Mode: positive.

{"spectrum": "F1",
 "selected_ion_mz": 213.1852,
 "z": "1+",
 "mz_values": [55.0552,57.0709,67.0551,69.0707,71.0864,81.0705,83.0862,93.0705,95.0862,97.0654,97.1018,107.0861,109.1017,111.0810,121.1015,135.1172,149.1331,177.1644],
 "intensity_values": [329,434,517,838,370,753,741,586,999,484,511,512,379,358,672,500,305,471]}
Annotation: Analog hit: 16-hydroxypalmitic acid | O=C(O)CCCCCCCCCCCCCCCO | [M+H-H2O]+ | delta -42.0470 | -C3H6. Ion formula C13H25O2+. The scaffold is a hypothesis. Elutes at 16.0 min.
Fragment ions: 177.1644 C13H21+ (loss of 2 H2O); 149.1331 C11H17+ (loss of C2H8O2); 135.1172 C10H15+ (loss of C3H10O2); 111.0810 C7H11O+; 109.1017 C8H13+; 107.0861 C8H11+; 97.1018 C7H13+; 97.0654 C6H9O+; 95.0862 C7H11+; 93.0705 C7H9+; 83.0862 C6H11+; 81.0705 C6H9+; 71.0864 C5H11+; 69.0707 C5H9+; 67.0551 C5H7+; 57.0709 C4H9+; 55.0552 C4H7+

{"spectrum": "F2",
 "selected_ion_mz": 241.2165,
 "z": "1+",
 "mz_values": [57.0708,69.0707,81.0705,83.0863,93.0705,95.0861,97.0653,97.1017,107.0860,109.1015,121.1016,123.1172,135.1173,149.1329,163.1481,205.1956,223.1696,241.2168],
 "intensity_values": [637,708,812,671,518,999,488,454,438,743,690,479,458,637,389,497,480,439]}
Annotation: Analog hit: FA 18:1 | [M+H]+ | delta -42.0470 | -C3H6. Ion C15H29O2+, neutral C15H28O2. Suggests C3H6 fewer (shorter chain). The link is tentative. Elutes at 16.0 min.
Fragment ions: 241.2168 C15H29O2+ (precursor); 205.1956 C15H25+ (loss of 2 H2O); 163.1481 C12H19+ (loss of C3H10O2); 123.1172 C9H15+; 121.1016 C9H13+; 109.1015 C8H13+; 107.0860 C8H11+; 97.1017 C7H13+; 97.0653 C6H9O+; 95.0861 C7H11+; 93.0705 C7H9+; 83.0863 C6H11+; 81.0705 C6H9+; 69.0707 C5H9+; 57.0708 C4H9+

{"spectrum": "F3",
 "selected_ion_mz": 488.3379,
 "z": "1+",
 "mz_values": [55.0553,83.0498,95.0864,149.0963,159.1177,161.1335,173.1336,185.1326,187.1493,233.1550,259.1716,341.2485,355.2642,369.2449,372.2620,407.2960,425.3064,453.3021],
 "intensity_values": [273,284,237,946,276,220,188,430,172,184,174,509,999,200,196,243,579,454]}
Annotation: Composition C29H46NO5+; not identified further. Elutes at 16.0 min.
Fragment ions: 453.3021 C29H41O4+ (loss of H2O + NH3); 425.3064 C28H41O3+ (loss of CH5NO2); 407.2960 C28H39O2+ (loss of CH7NO3); 369.2449 C24H33O3+; 355.2642 C24H35O2+; 341.2485 C23H33O2+; 259.1716 C17H23O2+; 233.1550 C15H21O2+; 187.1493 C14H19+; 185.1326 C14H17+; 173.1336 C13H17+; 161.1335 C12H17+; 159.1177 C12H15+; 149.0963 C10H13O+; 95.0864 C7H11+; 83.0498 C5H7O+; 55.0553 C4H7+

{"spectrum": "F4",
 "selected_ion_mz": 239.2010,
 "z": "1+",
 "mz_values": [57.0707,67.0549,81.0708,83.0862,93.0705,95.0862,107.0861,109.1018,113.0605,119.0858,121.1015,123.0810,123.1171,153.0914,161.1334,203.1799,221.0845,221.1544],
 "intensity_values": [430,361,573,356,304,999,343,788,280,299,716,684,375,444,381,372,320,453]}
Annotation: Composition C15H27O2+; not identified further. Elutes at 16.1 min.
Fragment ions: 203.1799 C15H23+ (loss of 2 H2O); 161.1334 C12H17+ (loss of C3H10O2); 153.0914 C9H13O2+ (loss of C6H14); 123.1171 C9H15+; 123.0810 C8H11O+; 121.1015 C9H13+; 119.0858 C9H11+; 113.0605 C6H9O2+; 109.1018 C8H13+; 107.0861 C8H11+; 95.0862 C7H11+; 93.0705 C7H9+; 83.0862 C6H11+; 81.0708 C6H9+; 67.0549 C5H7+; 57.0707 C4H9+

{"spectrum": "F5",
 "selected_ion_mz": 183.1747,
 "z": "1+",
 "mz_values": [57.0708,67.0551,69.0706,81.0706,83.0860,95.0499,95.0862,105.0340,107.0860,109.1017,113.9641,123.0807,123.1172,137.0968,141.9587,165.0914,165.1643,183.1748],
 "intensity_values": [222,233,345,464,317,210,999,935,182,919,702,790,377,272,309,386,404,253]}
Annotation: Composition C12H23O+; not identified further. Elutes at 16.1 min.
Fragment ions: 183.1748 C12H23O+ (precursor); 165.1643 C12H21+ (loss of H2O); 123.1172 C9H15+ (loss of C3H8O); 109.1017 C8H13+ (loss of C4H10O); 95.0862 C7H11+ (loss of C5H12O); 83.0860 C6H11+; 81.0706 C6H9+; 69.0706 C5H9+; 67.0551 C5H7+; 57.0708 C4H9+

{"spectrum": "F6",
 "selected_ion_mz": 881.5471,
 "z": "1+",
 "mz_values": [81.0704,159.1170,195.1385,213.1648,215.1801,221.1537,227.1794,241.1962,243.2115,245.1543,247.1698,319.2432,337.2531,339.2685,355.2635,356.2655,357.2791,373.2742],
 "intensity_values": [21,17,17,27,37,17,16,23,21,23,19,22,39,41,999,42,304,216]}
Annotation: No confident match or formula. Elutes at 16.1 min.

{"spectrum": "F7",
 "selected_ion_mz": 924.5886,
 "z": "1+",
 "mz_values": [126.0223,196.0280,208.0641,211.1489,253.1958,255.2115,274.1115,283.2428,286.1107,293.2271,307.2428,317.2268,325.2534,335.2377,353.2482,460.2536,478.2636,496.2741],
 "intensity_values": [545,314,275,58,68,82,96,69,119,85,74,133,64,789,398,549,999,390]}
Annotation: No annotation. Elutes at 16.1 min.

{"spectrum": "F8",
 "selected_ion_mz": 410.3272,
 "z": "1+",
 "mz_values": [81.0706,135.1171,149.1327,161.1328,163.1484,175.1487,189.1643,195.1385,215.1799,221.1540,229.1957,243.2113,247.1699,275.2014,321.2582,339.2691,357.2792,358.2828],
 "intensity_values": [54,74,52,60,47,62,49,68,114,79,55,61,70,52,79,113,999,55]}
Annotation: ChenoDeoxyCholic acid, CC(CCC(=O)O)C1CCC2C3C(O)CC4CC(O)CCC4(C)C3CCC12C or a close isomer (C24H40O4, [M+NH4]+). Elutes at 16.1 min.
Possible structures for C24H40O4 [M+NH4]+ (probability): Deoxycholic acid, CC(CCC(=O)O)C1CCC2C3CCC4CC(O)CCC4(C)C3CC(O)C12C, p=30%; ChenoDeoxyCholic acid, CC(CCC(=O)O)C1CCC2C3C(O)CC4CC(O)CCC4(C)C3CCC12C, p=11%; Hyodeoxycholic acid, CC(CCC(=O)O)C1CCC2C3CC(O)C4CC(O)CCC4(C)C3CCC12C, p=9%; 11beta,12beta-Dihydroxy-5beta-cholan-24-oic Acid, CC(CCC(=O)O)C1CCC2C3CCC4CCCCC4(C)C3C(O)C(O)C12C, p=5%; CC(CCC(=O)O)C1CCC2C3CCC4CC(O)CCC4(C)C3C(O)CC12C, p=5%; something else, p=40%
Fragment ions: 357.2792 C24H37O2+ (loss of 2 H2O + NH3); 339.2691 C24H35O+ (loss of H9NO3); 321.2582 C24H33+ (loss of H11NO4); 221.1540 C14H21O2+; 215.1799 C16H23+; 195.1385 C12H19O2+; 189.1643 C14H21+; 175.1487 C13H19+; 163.1484 C12H19+; 161.1328 C12H17+; 149.1327 C11H17+; 135.1171 C10H15+; 81.0706 C6H9+

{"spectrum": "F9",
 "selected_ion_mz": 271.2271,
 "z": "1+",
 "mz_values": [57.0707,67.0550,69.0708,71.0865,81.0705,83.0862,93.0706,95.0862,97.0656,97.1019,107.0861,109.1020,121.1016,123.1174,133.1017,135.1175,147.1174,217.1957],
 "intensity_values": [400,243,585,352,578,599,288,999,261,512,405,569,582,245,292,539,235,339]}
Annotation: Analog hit: 8-hydroxy-8-(3-octyloxiran-2-yl)octanoic acid | CCCCCCCCC1OC1C(O)CCCCCCC(=O)O | [M+H-H2O]+ | delta -26.0157 | -C2H2. Ion formula C16H31O3+. The formula is firmer than the structure. Elutes at 16.1 min.
Fragment ions: 217.1957 C16H25+ (loss of 3 H2O); 147.1174 C11H15+; 135.1175 C10H15+; 133.1017 C10H13+; 123.1174 C9H15+; 121.1016 C9H13+; 109.1020 C8H13+; 107.0861 C8H11+; 97.1019 C7H13+; 97.0656 C6H9O+; 95.0862 C7H11+; 93.0706 C7H9+; 83.0862 C6H11+; 81.0705 C6H9+; 71.0865 C5H11+; 69.0708 C5H9+; 67.0550 C5H7+; 57.0707 C4H9+

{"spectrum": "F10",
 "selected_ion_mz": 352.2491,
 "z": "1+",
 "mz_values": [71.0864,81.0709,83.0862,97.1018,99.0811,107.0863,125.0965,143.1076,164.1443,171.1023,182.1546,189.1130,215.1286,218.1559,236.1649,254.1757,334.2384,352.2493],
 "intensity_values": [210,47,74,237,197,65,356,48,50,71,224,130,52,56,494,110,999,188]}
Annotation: Composition C20H34NO4+; not identified further. Elutes at 16.1 min.
Fragment ions: 352.2493 C20H34NO4+ (precursor); 334.2384 C20H32NO3+ (loss of H2O); 254.1757 C14H24NO3+ (loss of C6H10O); 236.1649 C14H22NO2+; 218.1559 C14H20NO+; 215.1286 C11H19O4+; 189.1130 C9H17O4+; 182.1546 C11H20NO+; 171.1023 C9H15O3+; 164.1443 C11H18N+; 143.1076 C8H15O2+; 125.0965 C8H13O+; 107.0863 C8H11+; 99.0811 C6H11O+; 97.1018 C7H13+; 83.0862 C6H11+; 81.0709 C6H9+; 71.0864 C5H11+

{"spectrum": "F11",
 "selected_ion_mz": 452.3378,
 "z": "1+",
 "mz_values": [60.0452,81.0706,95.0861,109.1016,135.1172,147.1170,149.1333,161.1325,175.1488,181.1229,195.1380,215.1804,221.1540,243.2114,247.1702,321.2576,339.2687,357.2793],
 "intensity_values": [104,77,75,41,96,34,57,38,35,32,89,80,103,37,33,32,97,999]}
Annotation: Composition C26H46NO5+; not identified further. Elutes at 16.1 min.
Fragment ions: 357.2793 C24H37O2+ (loss of C2H9NO3); 339.2687 C24H35O+; 221.1540 C14H21O2+; 215.1804 C16H23+; 195.1380 C12H19O2+; 149.1333 C11H17+; 135.1172 C10H15+; 109.1016 C8H13+; 95.0861 C7H11+; 81.0706 C6H9+

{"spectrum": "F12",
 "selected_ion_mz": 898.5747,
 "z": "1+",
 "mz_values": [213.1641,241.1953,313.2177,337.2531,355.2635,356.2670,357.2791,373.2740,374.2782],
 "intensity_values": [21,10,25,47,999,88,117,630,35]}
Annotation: No confident match or formula. Elutes at 16.1 min.

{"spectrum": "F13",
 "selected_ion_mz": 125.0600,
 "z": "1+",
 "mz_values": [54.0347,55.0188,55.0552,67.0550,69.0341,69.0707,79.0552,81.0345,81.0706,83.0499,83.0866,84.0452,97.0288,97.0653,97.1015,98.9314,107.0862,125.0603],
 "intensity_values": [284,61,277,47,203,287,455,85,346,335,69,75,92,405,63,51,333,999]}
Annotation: Composition C7H9O2+; not identified further. Elutes at 16.2 min.
Fragment ions: 125.0603 C7H9O2+ (precursor); 97.0653 C6H9O+ (loss of CO); 97.0288 C5H5O2+ (loss of C2H4); 83.0499 C5H7O+ (loss of C2H2O); 81.0706 C6H9+ (loss of CO2); 81.0345 C5H5O+ (loss of C2H4O); 79.0552 C6H7+ (loss of CH2O2); 69.0707 C5H9+ (loss of C2O2); 69.0341 C4H5O+ (loss of C3H4O); 67.0550 C5H7+ (loss of C2H2O2); 55.0552 C4H7+ (loss of C3H2O2); 55.0188 C3H3O+ (loss of C4H6O)

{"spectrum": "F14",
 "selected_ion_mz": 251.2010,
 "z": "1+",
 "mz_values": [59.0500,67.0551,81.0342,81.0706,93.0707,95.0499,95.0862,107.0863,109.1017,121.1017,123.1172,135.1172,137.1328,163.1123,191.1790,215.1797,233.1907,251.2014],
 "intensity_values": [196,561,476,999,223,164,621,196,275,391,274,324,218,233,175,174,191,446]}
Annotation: Composition C16H27O2+; not identified further. Elutes at 16.2 min.
Fragment ions: 251.2014 C16H27O2+ (precursor); 233.1907 C16H25O+ (loss of H2O); 215.1797 C16H23+ (loss of 2 H2O); 191.1790 C14H23+ (loss of C2H4O2); 163.1123 C11H15O+ (loss of C5H12O); 137.1328 C10H17+; 135.1172 C10H15+; 123.1172 C9H15+; 121.1017 C9H13+; 109.1017 C8H13+; 107.0863 C8H11+; 95.0862 C7H11+; 95.0499 C6H7O+; 93.0707 C7H9+; 81.0706 C6H9+; 81.0342 C5H5O+; 67.0551 C5H7+; 59.0500 C3H7O+

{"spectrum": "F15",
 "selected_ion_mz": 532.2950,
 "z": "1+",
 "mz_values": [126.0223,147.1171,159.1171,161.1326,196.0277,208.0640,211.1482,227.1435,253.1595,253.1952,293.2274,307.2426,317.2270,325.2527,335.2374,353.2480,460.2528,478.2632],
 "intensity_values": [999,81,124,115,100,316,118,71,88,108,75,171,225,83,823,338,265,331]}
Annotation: Likely formula C26H45NO8S ([M+H]+, ion C26H46NO8S+). Elutes at 16.2 min.
Possible structures for C26H45NO8S [M+H]+ (probability): CC(CCC(=O)NCCS(=O)(=O)O)C1CCC2(O)C3C(O)CC4CC(O)CC(O)C4(C)C3CCC12C, p=4%; CC(CCC(=O)NCCS(=O)(=O)O)C1CCC2C3C(O)C(O)C4CC(O)CCC4(C)C3CC(O)C12C (in silico), p=3%; CC(CCC(=O)NCCS(=O)(=O)O)C1C(O)CC2C3C(O)C(O)C4CC(O)CCC4(C)C3CCC21C (in silico), p=3%; something else, p=90%
Fragment ions: 478.2632 C26H40NO5S+ (loss of 3 H2O); 460.2528 C26H38NO4S+ (loss of H8O4); 353.2480 C24H33O2+; 335.2374 C24H31O+; 325.2527 C23H33O+; 317.2270 C24H29+; 307.2426 C23H31+; 253.1952 C19H25+; 253.1595 C18H21O+; 227.1435 C16H19O+; 211.1482 C16H19+; 208.0640 C7H14NO4S+; 196.0277 C5H10NO5S+; 161.1326 C12H17+; 159.1171 C12H15+; 147.1171 C11H15+; 126.0223 C2H8NO3S+

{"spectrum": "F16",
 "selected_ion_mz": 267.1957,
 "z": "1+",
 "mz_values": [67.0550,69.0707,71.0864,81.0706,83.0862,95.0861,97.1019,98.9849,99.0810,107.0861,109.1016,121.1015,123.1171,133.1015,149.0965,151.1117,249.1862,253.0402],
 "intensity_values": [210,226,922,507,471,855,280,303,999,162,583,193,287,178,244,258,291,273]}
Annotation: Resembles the [M+H]+ spectrum of FA 18:2;O (m/z 297.2424); the precursor differs by -C2H6. Likely C16H26O3, observed as [M+H]+. The scaffold is a hypothesis. Elutes at 16.3 min.
Fragment ions: 249.1862 C16H25O2+ (loss of H2O); 151.1117 C10H15O+; 133.1015 C10H13+; 123.1171 C9H15+; 121.1015 C9H13+; 109.1016 C8H13+; 107.0861 C8H11+; 99.0810 C6H11O+; 97.1019 C7H13+; 95.0861 C7H11+; 83.0862 C6H11+; 81.0706 C6H9+; 71.0864 C5H11+; 69.0707 C5H9+; 67.0550 C5H7+

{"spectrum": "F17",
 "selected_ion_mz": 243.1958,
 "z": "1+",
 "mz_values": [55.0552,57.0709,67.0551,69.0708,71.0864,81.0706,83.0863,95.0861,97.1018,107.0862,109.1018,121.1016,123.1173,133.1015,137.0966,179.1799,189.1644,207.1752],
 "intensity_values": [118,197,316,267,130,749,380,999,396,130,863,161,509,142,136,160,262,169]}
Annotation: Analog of Nephrosteranic acid (CCCCCCCCCCCC1OC(=O)C(C)C1C(=O)O); mass difference -56.0262, -C3H4O. Likely C14H26O3, observed as [M+H]+. The link is tentative. Elutes at 16.3 min.
Fragment ions: 207.1752 C14H23O+ (loss of 2 H2O); 189.1644 C14H21+ (loss of 3 H2O); 179.1799 C13H23+ (loss of CH2O2 + H2O); 133.1015 C10H13+; 123.1173 C9H15+; 121.1016 C9H13+; 109.1018 C8H13+; 107.0862 C8H11+; 97.1018 C7H13+; 95.0861 C7H11+; 83.0863 C6H11+; 81.0706 C6H9+; 71.0864 C5H11+; 69.0708 C5H9+; 67.0551 C5H7+; 57.0709 C4H9+; 55.0552 C4H7+

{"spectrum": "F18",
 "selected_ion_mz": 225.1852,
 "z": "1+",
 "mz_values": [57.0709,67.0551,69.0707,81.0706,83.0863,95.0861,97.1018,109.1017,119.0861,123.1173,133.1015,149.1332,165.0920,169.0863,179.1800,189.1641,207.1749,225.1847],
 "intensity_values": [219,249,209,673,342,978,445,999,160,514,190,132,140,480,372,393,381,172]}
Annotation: Composition C14H25O2+; not identified further. Elutes at 16.3 min.
Fragment ions: 225.1847 C14H25O2+ (precursor); 207.1749 C14H23O+ (loss of H2O); 189.1641 C14H21+ (loss of 2 H2O); 179.1800 C13H23+ (loss of CH2O2); 149.1332 C11H17+ (loss of C3H8O2); 123.1173 C9H15+; 119.0861 C9H11+; 109.1017 C8H13+; 97.1018 C7H13+; 95.0861 C7H11+; 83.0863 C6H11+; 81.0706 C6H9+; 69.0707 C5H9+; 67.0551 C5H7+; 57.0709 C4H9+

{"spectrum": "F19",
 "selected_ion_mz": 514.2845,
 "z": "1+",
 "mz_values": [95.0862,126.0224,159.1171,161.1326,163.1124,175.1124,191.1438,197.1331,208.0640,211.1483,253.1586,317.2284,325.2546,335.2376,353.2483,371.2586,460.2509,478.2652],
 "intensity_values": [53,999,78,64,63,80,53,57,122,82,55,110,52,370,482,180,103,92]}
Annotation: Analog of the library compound (CC(CCC(=O)NCCS(=O)(=O)O)C1CCC2C3C=CC4CC(=O)CCC4(C)C3CC(O)C12C); mass difference +18.0106, +H2O. That gives C26H44NO7S+. Likely change: water added: a hydrated form, or a less dehydrated ion of the same compound. The link is tentative. Elutes at 16.3 min.
Fragment ions: 478.2652 C26H40NO5S+ (loss of 2 H2O); 371.2586 C24H35O3+; 353.2483 C24H33O2+; 335.2376 C24H31O+; 317.2284 C24H29+; 211.1483 C16H19+; 208.0640 C7H14NO4S+; 197.1331 C15H17+; 191.1438 C13H19O+; 175.1124 C12H15O+; 163.1124 C11H15O+; 159.1171 C12H15+; 126.0224 C2H8NO3S+; 95.0862 C7H11+

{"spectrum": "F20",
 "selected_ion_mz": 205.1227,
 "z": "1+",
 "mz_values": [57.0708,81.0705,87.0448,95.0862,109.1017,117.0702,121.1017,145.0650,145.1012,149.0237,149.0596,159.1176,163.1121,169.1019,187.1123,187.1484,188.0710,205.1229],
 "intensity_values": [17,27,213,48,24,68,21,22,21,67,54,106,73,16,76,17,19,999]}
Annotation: Composition C13H17O2+; not identified further. Elutes at 16.3 min.
Fragment ions: 205.1229 C13H17O2+ (precursor); 187.1123 C13H15O+ (loss of H2O); 169.1019 C13H13+ (loss of 2 H2O); 163.1121 C11H15O+ (loss of C2H2O); 159.1176 C12H15+ (loss of CH2O2); 149.0596 C9H9O2+ (loss of C4H8); 145.1012 C11H13+ (loss of C2H4O2); 145.0650 C10H9O+ (loss of C3H8O); 121.1017 C9H13+ (loss of C4H4O2); 117.0702 C9H9+ (loss of C4H8O2); 109.1017 C8H13+ (loss of C5H4O2); 95.0862 C7H11+; 87.0448 C4H7O2+; 81.0705 C6H9+; 57.0708 C4H9+

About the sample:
Organism or sample type: Mus musculus
MS platform: Q-Exactive
Study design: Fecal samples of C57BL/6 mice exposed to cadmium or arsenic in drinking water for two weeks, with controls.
Method: nanoLC Q-Exactive positive DDA
Medium: drinking water
Time: 2 weeks exposure
Strain: C57BL/6
Material: feces
Study: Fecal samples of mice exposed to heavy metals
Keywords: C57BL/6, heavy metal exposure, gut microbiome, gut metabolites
